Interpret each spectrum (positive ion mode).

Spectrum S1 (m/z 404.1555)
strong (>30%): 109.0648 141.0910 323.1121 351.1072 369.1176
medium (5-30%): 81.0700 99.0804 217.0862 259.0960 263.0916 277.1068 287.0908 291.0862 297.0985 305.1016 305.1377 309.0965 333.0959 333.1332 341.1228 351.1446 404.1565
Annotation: Likely formula C17H22O10 ([M+NH4]+, ion C17H26NO10+). (p = 0.91). Retention time: 3.3 min.

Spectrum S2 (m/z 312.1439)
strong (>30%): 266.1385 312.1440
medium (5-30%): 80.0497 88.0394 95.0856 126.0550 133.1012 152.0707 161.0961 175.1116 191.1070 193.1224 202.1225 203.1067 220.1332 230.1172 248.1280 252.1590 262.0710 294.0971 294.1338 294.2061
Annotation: Tentative: 3-Pyrrolidineacetic acid, 2-carboxy-4-[(1Z,3E,5R)-5-carboxy-1-methyl-1,3-hexadien-1-yl]-, (2S,3S,4S)- (C15H21NO6, [M+H]+), CC(=CC=CC(C)C(=O)O)C1CNC(C(=O)O)C1CC(=O)O, or a close isomer. Retention time: 3.4 min.

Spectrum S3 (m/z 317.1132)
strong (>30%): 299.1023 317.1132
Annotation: The ion is C16H17N2O5+. (p = 0.98). Retention time: 3.4 min.

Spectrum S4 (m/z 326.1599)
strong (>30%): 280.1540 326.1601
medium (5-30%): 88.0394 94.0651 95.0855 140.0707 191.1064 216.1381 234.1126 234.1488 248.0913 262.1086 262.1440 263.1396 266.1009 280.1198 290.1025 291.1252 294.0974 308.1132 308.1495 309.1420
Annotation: Likely formula C16H23NO6 ([M+H]+, ion C16H24NO6+). (p = 0.95). Retention time: 3.5 min.

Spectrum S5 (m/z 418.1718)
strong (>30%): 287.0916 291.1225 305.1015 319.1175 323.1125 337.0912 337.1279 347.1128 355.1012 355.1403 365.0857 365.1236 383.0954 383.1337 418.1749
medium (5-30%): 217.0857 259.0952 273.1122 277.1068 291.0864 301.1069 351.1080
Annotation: Likely formula C18H24O10 ([M+NH4]+, ion C18H28NO10+). (p = 0.96). Retention time: 3.5 min.

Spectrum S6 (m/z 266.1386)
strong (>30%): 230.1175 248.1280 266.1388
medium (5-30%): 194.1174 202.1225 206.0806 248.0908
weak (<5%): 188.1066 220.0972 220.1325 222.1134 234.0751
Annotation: The ion is C14H20NO4+. (p = 1.00). Retention time: 3.5 min.

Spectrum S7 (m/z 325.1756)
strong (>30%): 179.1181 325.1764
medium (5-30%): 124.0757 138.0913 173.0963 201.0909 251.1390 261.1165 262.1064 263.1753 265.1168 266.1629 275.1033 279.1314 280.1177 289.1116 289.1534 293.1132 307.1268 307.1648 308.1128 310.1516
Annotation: The ion is C16H25N2O5+. (p = 0.91). Retention time: 3.5 min.

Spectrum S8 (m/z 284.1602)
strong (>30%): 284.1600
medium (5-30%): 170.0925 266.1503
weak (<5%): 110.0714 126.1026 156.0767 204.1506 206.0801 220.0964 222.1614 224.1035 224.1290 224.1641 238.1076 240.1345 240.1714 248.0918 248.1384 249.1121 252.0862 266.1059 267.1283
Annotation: Ion formula probably C13H22N3O4+. (p = 0.85). Retention time: 3.6 min.

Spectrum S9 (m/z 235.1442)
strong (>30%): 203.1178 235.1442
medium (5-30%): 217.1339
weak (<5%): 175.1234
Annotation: Likely formula C13H18N2O2 ([M+H]+, ion C13H19N2O2+). (p = 0.74). Retention time: 3.6 min.

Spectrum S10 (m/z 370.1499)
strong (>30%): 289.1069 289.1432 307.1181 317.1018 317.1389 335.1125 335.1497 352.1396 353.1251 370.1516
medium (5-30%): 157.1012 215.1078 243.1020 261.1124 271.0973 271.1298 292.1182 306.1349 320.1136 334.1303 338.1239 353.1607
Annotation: The ion is C17H24NO8+. (p = 0.99). Retention time: 3.6 min.

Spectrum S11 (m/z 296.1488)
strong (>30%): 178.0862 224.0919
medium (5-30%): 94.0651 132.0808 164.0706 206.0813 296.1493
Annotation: The ion is C15H22NO5+. (p = 0.99). Retention time: 3.6 min.

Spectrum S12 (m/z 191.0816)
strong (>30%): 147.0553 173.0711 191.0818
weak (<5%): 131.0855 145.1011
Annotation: Likely formula C10H10N2O2 ([M+H]+, ion C10H11N2O2+). (p = 0.90). Retention time: 3.6 min.
Chance of each structure for C10H10N2O2 [M+H]+: 3-(2-Hydroxyethyl)quinazolin-4(3H)-one, O=c1c2ccccc2ncn1CCO (0.10); 2-[(1S)-1-hydroxyethyl]-1H-quinazolin-4-one, CC(O)c1nc(O)c2ccccc2n1 (0.05); something else (0.85)

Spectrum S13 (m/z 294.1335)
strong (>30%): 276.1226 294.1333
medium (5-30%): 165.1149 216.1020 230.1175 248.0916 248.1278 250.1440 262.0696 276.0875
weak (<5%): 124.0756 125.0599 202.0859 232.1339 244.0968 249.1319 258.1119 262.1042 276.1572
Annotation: Likely formula C15H19NO5 ([M+H]+, ion C15H20NO5+). (p = 0.88). Retention time: 3.6 min.

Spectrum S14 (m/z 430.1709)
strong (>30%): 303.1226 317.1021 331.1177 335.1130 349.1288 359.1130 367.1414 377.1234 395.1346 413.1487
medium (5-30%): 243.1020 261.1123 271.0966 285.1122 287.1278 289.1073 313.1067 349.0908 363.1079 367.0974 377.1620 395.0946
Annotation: Likely formula C19H24O10 ([M+NH4]+, ion C19H28NO10+). (p = 0.97). Retention time: 3.7 min.

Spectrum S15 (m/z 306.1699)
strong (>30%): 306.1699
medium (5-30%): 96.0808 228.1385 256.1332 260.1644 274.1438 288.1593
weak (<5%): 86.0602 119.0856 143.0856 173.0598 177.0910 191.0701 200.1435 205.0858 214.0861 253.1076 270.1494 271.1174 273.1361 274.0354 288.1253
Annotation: Likely formula C17H23NO4 ([M+H]+, ion C17H24NO4+). (p = 0.89). Retention time: 3.7 min.

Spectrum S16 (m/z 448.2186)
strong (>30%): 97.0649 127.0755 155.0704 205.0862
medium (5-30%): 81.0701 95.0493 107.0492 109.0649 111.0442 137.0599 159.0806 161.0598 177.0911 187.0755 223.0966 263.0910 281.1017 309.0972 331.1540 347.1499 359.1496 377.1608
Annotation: Likely formula C20H30O10 ([M+NH4]+, ion C20H34NO10+). (p = 0.97). Retention time: 3.8 min.

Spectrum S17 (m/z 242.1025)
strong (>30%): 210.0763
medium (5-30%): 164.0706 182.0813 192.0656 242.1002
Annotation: Likely formula C11H15NO5 ([M+H]+, ion C11H16NO5+). (p = 0.89). Retention time: 3.8 min.

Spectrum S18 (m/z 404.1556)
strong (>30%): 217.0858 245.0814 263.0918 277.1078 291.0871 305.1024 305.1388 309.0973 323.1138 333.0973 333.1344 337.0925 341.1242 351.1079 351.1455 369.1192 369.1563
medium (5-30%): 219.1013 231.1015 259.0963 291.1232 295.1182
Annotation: Likely formula C17H22O10 ([M+NH4]+, ion C17H26NO10+). (p = 0.93). Retention time: 3.8 min.

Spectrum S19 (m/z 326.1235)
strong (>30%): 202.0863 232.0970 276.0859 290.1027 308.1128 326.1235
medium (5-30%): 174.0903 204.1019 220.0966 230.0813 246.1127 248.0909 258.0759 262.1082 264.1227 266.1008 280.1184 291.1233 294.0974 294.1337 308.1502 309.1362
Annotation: Likely formula C15H19NO7 ([M+H]+, ion C15H20NO7+). (p = 0.85). Retention time: 3.8 min.

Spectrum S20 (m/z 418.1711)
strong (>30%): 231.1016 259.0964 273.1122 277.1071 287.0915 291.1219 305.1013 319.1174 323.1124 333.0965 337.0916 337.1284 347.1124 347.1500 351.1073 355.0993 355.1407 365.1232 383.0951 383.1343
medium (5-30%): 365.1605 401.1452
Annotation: Likely formula C18H24O10 ([M+NH4]+, ion C18H28NO10+). (p = 0.93). Retention time: 3.9 min.

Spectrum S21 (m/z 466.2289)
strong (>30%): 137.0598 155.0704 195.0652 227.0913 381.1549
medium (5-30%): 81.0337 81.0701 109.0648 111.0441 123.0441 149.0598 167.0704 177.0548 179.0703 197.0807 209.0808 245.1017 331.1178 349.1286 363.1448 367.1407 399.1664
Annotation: Likely formula C20H32O11 ([M+NH4]+, ion C20H36NO11+). (p = 0.99). Retention time: 4.0 min.

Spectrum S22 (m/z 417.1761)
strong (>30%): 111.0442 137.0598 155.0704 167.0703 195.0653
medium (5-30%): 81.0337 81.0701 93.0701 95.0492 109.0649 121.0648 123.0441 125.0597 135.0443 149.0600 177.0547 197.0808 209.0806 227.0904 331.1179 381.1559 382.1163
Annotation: Likely formula C19H28O10 ([M+H]+, ion C19H29O10+). (p = 0.92). Retention time: 4.0 min.

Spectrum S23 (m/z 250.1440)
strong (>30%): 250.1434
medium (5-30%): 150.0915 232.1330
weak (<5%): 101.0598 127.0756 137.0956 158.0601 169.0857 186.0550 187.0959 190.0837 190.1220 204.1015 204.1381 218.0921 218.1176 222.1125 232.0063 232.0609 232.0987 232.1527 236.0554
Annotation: The ion is C14H20NO3+. (p = 1.00). Retention time: 4.0 min.

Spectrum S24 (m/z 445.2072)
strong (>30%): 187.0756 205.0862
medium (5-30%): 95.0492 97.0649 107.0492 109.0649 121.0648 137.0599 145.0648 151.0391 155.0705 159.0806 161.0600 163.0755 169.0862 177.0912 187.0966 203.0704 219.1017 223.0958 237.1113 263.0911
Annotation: Formula only (level 4): C21H32O10, [M+H]+. Retention time: 4.1 min.

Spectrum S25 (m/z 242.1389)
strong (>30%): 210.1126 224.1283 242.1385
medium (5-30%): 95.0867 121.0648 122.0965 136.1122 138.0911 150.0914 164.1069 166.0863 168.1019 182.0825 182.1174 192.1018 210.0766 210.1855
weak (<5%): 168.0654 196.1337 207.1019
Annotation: Likely formula C12H19NO4 ([M+H]+, ion C12H20NO4+). (p = 0.91). Retention time: 4.1 min.

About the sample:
Source given for the study: environmental samples
Instrument: Q Exactive
Preparation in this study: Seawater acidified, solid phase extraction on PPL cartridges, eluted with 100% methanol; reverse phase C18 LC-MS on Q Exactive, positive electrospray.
Extract: solid phase extraction (PPL), methanol
Method: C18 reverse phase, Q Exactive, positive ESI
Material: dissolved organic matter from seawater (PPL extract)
Study: Lab ETNP 2017 and 2018
